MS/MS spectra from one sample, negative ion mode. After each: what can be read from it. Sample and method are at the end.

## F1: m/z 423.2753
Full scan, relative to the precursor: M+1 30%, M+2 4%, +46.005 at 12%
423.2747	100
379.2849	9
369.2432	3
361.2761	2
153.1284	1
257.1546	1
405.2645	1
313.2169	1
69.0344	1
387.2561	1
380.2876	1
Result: The ion is C24H39O6-. Confidence 1.00. Observed at 11.7 min. Collision energy 30.
Assigned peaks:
- 69.0344 = C4H5O-
- 153.1284 = C10H17O-
- 313.2169 = C21H29O2-
- 361.2761 = C23H37O3-
- 369.2432 = C24H33O3-
- 379.2849 = C23H39O4-
- 405.2645 = C24H37O5-
- 423.2747 = C24H39O6- (precursor)

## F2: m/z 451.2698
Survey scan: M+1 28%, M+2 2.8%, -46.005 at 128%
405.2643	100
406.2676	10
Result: The ion is C25H39O7-. Confidence 1.00. Observed at 11.8 min. Collision energy 30.
Assigned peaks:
- 405.2643 = C24H37O5-

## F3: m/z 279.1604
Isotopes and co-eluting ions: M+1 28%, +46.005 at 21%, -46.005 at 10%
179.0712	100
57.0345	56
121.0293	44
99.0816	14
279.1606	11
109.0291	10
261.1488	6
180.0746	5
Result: The ion is C16H23O4-. Confidence 1.00. Observed at 11.7 min. Collision energy 30.
Assigned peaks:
- 57.0345 = C3H5O-
- 99.0816 = C6H11O-
- 109.0291 = C6H5O2-
- 121.0293 = C7H5O2-
- 179.0712 = C10H11O3-
- 261.1488 = C16H21O3-
- 279.1606 = C16H23O4- (precursor)

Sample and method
MS platform: Thermo Scientific Q Exactive Plus
MassIVE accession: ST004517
